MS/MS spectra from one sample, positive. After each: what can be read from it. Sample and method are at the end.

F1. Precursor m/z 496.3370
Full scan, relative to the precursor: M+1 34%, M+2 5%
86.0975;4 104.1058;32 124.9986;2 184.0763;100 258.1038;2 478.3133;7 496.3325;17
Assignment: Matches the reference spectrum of LPC 16:0: C24H51NO7P, ion [M]+. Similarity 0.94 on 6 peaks. Retention 177 s.
Fragment ions: 86.0975 = C5H12N+; 104.1058 = C5H14NO+; 124.9986 = C2H6O4P+; 184.0763 = C12H10NO+

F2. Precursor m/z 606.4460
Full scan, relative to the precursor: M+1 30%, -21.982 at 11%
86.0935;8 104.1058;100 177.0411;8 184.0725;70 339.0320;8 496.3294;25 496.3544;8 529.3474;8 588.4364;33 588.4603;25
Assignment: Level 3: LPC 24:1 | C32H64NO7P | [M+H]+. Retention 178 s.
Fragment ions: 104.1058 = C5H14NO+; 184.0725 = C5H15NO4P+; 588.4364 = C32H63NO6P+

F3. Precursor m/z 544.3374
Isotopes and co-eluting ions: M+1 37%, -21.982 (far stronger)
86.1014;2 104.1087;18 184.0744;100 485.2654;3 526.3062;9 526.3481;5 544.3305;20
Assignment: The ion is C26H52NNaO7P+. Likely class: Glycerophospholipids. This ion alone may not settle the call. (p = 0.98). Retention 180 s.

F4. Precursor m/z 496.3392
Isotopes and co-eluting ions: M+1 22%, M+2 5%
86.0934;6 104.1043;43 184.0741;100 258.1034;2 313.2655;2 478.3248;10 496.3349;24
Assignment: LPC 16:0, C24H50NO7P, [M+H]+ (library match). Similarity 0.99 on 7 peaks. Retention 180 s.
Fragment ions: 478.3248 = C24H49NO6P+; 496.3349 = precursor

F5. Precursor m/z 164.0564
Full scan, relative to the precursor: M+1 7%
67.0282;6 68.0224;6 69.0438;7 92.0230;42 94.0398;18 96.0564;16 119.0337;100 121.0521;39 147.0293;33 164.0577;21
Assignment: [M+H]+ of C6H5N5O. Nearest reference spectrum Pterin, N=c1nc(O)c2nccnc2[nH]1; the fit is partial, so an isomer is as likely. Retention 181 s.
Fragment ions: 67.0282 = C3H3N2+; 69.0438 = C3H5N2+; 92.0230 = C4H2N3+; 94.0398 = C4H4N3+; 96.0564 = C4H6N3+; 119.0337 = C5H3N4+; 121.0521 = C5H5N4+; 164.0577 = precursor

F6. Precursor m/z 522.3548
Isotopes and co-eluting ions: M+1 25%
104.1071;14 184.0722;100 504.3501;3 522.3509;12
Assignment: The ion is C26H53NO7P+. (p = 1.00). Retention 181 s.
Fragment ions: 104.1071 = C5H14NO+; 184.0722 = C5H15NO4P+; 522.3509 = precursor

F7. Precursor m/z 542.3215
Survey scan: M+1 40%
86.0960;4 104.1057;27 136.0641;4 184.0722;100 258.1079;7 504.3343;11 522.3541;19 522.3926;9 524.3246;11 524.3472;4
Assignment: The ion is C26H50NNaO7P+. This ion alone may not settle the call. (p = 0.91). Retention 181 s.
Fragment ions: 86.0960 = C5H12N+; 104.1057 = C5H14NO+

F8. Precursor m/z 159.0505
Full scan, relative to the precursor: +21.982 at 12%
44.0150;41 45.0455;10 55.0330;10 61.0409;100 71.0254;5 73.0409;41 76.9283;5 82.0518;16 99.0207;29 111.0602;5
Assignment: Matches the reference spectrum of Allantoin. Formula C4H6N4O3, ion [M+H]+, structure NC(=O)NC1NC(=O)NC1=O. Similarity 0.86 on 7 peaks. Retention 183 s.
Fragment ions: 71.0254 = C2H3N2O+; 73.0409 = C2H5N2O+

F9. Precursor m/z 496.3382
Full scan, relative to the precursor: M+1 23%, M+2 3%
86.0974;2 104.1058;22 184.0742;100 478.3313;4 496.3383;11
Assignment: LPC 16:0, C24H50NO7P, [M+H]+; lysophosphatidylcholine by its class-specific fragments. Retention 183 s.
Fragment ions: 104.1058 = C5H14NO+; 496.3383 = precursor

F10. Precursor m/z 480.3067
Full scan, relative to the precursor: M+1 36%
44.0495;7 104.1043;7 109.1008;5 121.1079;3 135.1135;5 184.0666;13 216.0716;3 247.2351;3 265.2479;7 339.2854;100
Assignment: Lipid: LPE 18:1 (C23H46NO7P, [M+H]+). Retention 186 s.
Fragment ions: 44.0495 = C2H6N+; 109.1008 = C8H13+

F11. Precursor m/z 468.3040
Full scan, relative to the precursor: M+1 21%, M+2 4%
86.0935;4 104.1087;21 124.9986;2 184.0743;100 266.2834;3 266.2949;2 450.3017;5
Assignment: [M+H]+ of LPC 14:0, C22H46NO7P; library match, given at the level the spectrum supports. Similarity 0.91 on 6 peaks. Retention 187 s.
Fragment ions: 124.9986 = C2H6O4P+

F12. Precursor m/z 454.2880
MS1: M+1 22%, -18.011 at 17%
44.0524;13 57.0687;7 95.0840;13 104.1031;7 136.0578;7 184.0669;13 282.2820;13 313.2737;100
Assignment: The ion is C21H45NO7P+. Likely class: Glycerophospholipids. (p = 1.00). Retention 189 s.
Fragment ions: 57.0687 = C4H9+; 95.0840 = C7H11+; 313.2737 = C19H37O3+

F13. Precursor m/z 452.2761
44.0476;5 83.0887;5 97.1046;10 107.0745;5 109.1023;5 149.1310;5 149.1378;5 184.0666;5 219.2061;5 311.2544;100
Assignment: LPE 16:1, C21H42NO7P, [M+H]+; lysophosphatidylethanolamine by its class-specific fragments. Retention 191 s.
Fragment ions: 109.1023 = C8H13+; 149.1310 = C11H17+

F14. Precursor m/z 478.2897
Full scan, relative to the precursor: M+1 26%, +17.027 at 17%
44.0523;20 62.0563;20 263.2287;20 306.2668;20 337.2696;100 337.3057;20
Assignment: Fragments are those of a lysophosphatidylethanolamine. Mass fits LPE 18:2, C23H44NO7P, as [M+H]+. Retention 196 s.

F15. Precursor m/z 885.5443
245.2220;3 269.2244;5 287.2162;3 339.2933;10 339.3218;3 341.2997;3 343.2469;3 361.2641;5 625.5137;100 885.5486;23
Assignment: Likely formula C47H81O13P ([M+H]+, ion C47H82O13P+). Likely class: Glycerophospholipids. (p = 0.94). Retention 196 s.
Fragment ions: 269.2244 = C20H29+; 885.5486 = precursor

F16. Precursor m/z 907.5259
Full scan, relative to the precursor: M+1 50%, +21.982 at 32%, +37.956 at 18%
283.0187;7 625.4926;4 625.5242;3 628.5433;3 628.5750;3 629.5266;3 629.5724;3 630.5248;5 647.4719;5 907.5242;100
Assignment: Lipid PI 38:5 (C47H81O13P, [M+Na]+); chains and positions are not fixed. This ion alone may not settle the call. (p = 0.90). Retention 196 s.
Fragment ions: 625.5242 = C36H75NaO4P+; 907.5242 = precursor

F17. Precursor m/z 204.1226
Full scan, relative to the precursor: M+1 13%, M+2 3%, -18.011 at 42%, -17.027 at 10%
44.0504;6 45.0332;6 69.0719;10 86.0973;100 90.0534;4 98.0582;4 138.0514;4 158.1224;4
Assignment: The ion is C9H18NO4+. Likely class: Carboxylic acids and derivatives. (p = 1.00). Retention 198 s.
Fragment ions: 44.0504 = C2H6N+; 45.0332 = C2H5O+; 86.0973 = C5H12N+

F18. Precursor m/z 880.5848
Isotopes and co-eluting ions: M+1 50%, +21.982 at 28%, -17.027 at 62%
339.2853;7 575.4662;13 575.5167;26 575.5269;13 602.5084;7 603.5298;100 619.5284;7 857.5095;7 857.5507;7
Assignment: Fragments are those of a phosphatidylinositol. Mass fits PI 36:2, C45H83O13P, as [M+NH4]+. Retention 201 s.
Fragment ions: 575.4662 = C36H63O5+; 575.5167 = C34H72O4P+; 602.5084 = C38H68NO4+; 619.5284 = C39H71O5+

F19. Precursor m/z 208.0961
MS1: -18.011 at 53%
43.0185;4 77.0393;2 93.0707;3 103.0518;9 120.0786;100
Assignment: [M+H]+, C11H13NO3, CC(=O)NC(Cc1ccccc1)C(=O)O, N-acetylphenylalanine [level 2]. Retention 203 s.
Fragment ions: 43.0185 = C2H3O+; 77.0393 = C6H5+ phenyl

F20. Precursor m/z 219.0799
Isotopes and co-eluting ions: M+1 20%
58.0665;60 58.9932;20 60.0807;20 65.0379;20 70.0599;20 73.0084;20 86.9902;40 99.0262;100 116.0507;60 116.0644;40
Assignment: Likely formula C8H14N2O3S ([M+H]+, ion C8H15N2O3S+). (p = 0.92). Retention 210 s.
Fragment ions: 58.0665 = C3H8N+; 60.0807 = C3H10N+; 65.0379 = C5H5+; 86.9902 = C3H3OS+; 99.0262 = C5H7S+; 116.0507 = C8H6N+
Ranked candidates for C8H14N2O3S [M+H]+: CC1(C)NC(C(=O)NCC(=O)O)CS1 (in silico) (0.18); CCC1NC(C(=O)NCC(=O)O)CS1 (in silico) (0.04); other (0.78)

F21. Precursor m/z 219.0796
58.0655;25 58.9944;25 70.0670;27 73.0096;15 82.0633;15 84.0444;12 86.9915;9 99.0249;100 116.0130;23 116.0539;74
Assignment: Likely formula C8H14N2O3S ([M+H]+, ion C8H15N2O3S+). (p = 1.00). Retention 212 s.
Fragment ions: 58.0655 = C3H8N+; 58.9944 = C2H3S+; 73.0096 = C3H5S+; 84.0444 = C4H6NO+; 99.0249 = C5H7S+; 116.0539 = C5H10NS+
Ranked candidates for C8H14N2O3S [M+H]+: CC1(C)NC(C(=O)NCC(=O)O)CS1 (in silico) (0.11); CCC1NC(C(=O)NCC(=O)O)CS1 (in silico) (0.06); C=CCSCC(N)C(=O)NCC(=O)O (in silico) (0.03); other (0.80)

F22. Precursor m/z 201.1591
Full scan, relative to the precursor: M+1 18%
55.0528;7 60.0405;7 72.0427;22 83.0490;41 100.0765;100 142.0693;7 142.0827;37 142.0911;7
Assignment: The ion is C10H21N2O2+. (p = 1.00). Retention 216 s.
Fragment ions: 55.0528 = C4H7+; 83.0490 = C5H7O+; 100.0765 = C5H10NO+
Ranked candidates for C10H21N2O2 [M]+: CC(=O)CC(C[N+](C)(C)C)NC(C)=O (in silico) (0.13); CC(=O)NC(=O)CCCC[N+](C)(C)C (in silico) (0.03); other (0.84)

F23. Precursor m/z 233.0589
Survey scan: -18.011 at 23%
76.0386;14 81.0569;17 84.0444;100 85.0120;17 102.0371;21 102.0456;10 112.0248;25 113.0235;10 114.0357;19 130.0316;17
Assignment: The ion is C8H13N2O4S+. (p = 0.93). Retention 220 s.
Fragment ions: 76.0386 = C2H6NO2+; 84.0444 = C4H6NO+; 102.0371 = C4H8NS+; 113.0235 = C5H5O3+; 114.0357 = C5H8NS+; 130.0316 = C5H8NOS+

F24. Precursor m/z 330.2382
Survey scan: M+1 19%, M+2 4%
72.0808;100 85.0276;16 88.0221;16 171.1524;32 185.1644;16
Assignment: The ion is C16H32N3O4+. (p = 0.93). Retention 220 s.
Fragment ions: 72.0808 = C4H10N+; 85.0276 = C4H5O2+; 185.1644 = C10H21N2O+
Ranked candidates for C16H31N3O4 [M+H]+: Val-Val-Ile, CCC(C)C(NC(=O)C(NC(=O)C(N)C(C)C)C(C)C)C(=O)O (0.30); Val-Val-Leu, CC(C)CC(NC(=O)C(NC(=O)C(N)C(C)C)C(C)C)C(=O)O (0.06); Val-Leu-Val, CC(C)CC(NC(=O)C(N)C(C)C)C(=O)NC(C(=O)O)C(C)C (0.05); COC(=O)C(NC(=O)C(NC(=O)C(N)C(C)C)C(C)C)C(C)C (0.05); Val-Ile-Val, CCC(C)C(NC(=O)C(N)C(C)C)C(=O)NC(C(=O)O)C(C)C (0.04); other (0.50)

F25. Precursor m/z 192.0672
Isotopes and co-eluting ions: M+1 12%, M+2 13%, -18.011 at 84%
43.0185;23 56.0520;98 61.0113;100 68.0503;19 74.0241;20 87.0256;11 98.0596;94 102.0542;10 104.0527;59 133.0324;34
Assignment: Putatively N-acetyl-dl-methionine (C7H13NO3S, [M+H]+): CSCCC(NC(C)=O)C(=O)O. Retention 222 s.
Fragment ions: 43.0185 = C2H3O+; 61.0113 = C2H5S+; 68.0503 = C4H6N+; 74.0241 = C2H4NO2+; 87.0256 = C4H7S+; 98.0596 = C5H8NO+; 102.0542 = C4H8NO2+; 104.0527 = C4H10NS+; 133.0324 = C5H9O2S+ (*C(CCSC)C(=O)O)

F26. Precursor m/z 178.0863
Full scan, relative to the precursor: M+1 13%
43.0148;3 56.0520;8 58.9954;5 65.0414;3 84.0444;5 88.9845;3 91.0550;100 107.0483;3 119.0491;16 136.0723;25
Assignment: The ion is C10H12NO2+. (p = 1.00). Retention 223 s.
Fragment ions: 84.0444 = C4H6NO+; 91.0550 = C7H7+; 119.0491 = C8H7O+

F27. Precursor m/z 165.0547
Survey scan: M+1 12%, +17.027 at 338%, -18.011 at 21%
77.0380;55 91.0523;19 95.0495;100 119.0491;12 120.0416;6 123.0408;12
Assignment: The ion is C9H9O3+. (p = 1.00). Retention 223 s.
Fragment ions: 77.0380 = C6H5+; 95.0495 = C6H7O+; 119.0491 = C8H7O+

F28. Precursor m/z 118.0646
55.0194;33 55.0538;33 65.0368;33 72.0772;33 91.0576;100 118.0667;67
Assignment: Unknown. Retention 225 s.

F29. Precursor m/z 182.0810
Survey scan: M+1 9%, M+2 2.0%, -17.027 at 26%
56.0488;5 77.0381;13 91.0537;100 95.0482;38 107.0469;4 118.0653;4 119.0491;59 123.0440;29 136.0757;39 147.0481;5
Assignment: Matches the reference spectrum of Tyrosine. Formula C9H11NO3, ion [M+H]+, structure c1cc(O)ccc1CC(N)C(=O)O. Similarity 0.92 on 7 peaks. Retention 226 s.
Fragment ions: 77.0381 = C6H5+ phenyl; 91.0537 = C7H7+ benzyl/tropylium; 95.0482 = C6H7O+ (*c1ccc(O)cc1); 119.0491 = C8H7O+; 123.0440 = C7H7O2+; 136.0757 = C8H10NO+ tyrosine immonium

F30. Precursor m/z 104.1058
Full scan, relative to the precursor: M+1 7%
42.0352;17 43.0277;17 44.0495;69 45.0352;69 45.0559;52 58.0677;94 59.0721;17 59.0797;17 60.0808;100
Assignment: C5H14NO, seen as [M]+. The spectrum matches Choline, C[N+](C)(C)CCO (MSI level 2). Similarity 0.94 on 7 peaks. Retention 229 s.
Fragment ions: 42.0352 = C2H4N+; 44.0495 = C2H6N+; 60.0808 = C3H10N+ protonated trimethylamine

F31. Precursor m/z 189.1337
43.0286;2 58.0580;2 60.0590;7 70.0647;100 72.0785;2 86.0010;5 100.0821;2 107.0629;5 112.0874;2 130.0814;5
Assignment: Likely formula C7H16N4O2 ([M+H]+, ion C7H17N4O2+). Likely class: Carboxylic acids and derivatives. (p = 0.98). Retention 229 s.
Fragment ions: 70.0647 = C4H8N+
Ranked candidates for C7H16N4O2 [M+H]+: Arginine methyl ester, COC(=O)C(N)CCCN=C(N)N (0.11); other (0.89)

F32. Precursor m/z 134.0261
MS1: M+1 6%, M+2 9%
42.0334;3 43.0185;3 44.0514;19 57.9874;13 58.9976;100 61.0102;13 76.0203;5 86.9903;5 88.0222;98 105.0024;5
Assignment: Level 2: Thiazolidine-4-carboxylic acid | C4H7NO2S | [M+H]+ | O=C(O)C1CSCN1. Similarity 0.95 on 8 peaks. Retention 230 s.
Fragment ions: 42.0334 = C2H4N+; 61.0102 = C2H5S+; 76.0203 = C2H6NS+; 86.9903 = C3H3OS+; 88.0222 = C3H6NS+

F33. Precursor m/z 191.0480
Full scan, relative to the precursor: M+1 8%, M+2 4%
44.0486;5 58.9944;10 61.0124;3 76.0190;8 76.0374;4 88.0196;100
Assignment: Likely formula C6H10N2O3S ([M+H]+, ion C6H11N2O3S+). (p = 0.98). Retention 230 s.
Fragment ions: 44.0486 = C2H6N+; 58.9944 = C2H3S+
Ranked candidates for C6H10N2O3S [M+H]+: 2-[[(4R)-1,3-thiazolidine-4-carbonyl]amino]acetic acid, O=C(O)CNC(=O)C1CSCN1 (in silico) (0.22); other (0.78)

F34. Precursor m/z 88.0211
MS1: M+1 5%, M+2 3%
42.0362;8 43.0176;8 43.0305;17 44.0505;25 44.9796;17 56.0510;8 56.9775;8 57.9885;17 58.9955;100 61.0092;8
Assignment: The ion is C3H6NS+. Possibly formed in the source. (p = 0.97). Retention 232 s.
Fragment ions: 44.0505 = C2H6N+; 44.9796 = CHS+; 58.9955 = C2H3S+; 61.0092 = C2H5S+

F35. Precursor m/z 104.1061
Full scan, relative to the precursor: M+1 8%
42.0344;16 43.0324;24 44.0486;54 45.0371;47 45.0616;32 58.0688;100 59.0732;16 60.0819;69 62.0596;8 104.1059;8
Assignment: [M]+ of Choline (C5H14NO); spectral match. C[N+](C)(C)CCO. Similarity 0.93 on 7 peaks. Retention 232 s.
Fragment ions: 42.0344 = C2H4N+; 44.0486 = C2H6N+; 60.0819 = C3H10N+ protonated trimethylamine; 104.1059 = precursor

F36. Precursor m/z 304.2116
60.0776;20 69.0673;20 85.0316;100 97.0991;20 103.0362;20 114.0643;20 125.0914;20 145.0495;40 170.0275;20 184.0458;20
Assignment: No annotation. Retention 233 s.

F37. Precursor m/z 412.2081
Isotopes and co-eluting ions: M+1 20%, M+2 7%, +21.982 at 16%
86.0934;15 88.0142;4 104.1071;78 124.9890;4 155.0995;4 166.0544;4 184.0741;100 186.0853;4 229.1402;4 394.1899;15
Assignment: Likely formula C17H34NO8P ([M+H]+, ion C17H35NO8P+). (p = 0.95). Retention 234 s.
Fragment ions: 104.1071 = C5H14NO+

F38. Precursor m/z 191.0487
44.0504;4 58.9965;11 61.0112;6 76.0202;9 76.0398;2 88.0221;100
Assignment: Likely formula C6H10N2O3S ([M+H]+, ion C6H11N2O3S+). Likely class: Carboxylic acids and derivatives. (p = 0.98). Retention 235 s.
Fragment ions: 61.0112 = C2H5S+; 76.0202 = C2H6NS+; 88.0221 = C3H6NS+
Ranked candidates for C6H10N2O3S [M+H]+: 2-[[(4R)-1,3-thiazolidine-4-carbonyl]amino]acetic acid, O=C(O)CNC(=O)C1CSCN1 (in silico) (0.22); other (0.78)

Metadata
Species: Homo sapiens
MS platform: ABI Sciex 6600 TripleTOF
Strain: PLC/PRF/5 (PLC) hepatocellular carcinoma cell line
Material: Cultured cells
Genotype: circLARP2 knockout
Run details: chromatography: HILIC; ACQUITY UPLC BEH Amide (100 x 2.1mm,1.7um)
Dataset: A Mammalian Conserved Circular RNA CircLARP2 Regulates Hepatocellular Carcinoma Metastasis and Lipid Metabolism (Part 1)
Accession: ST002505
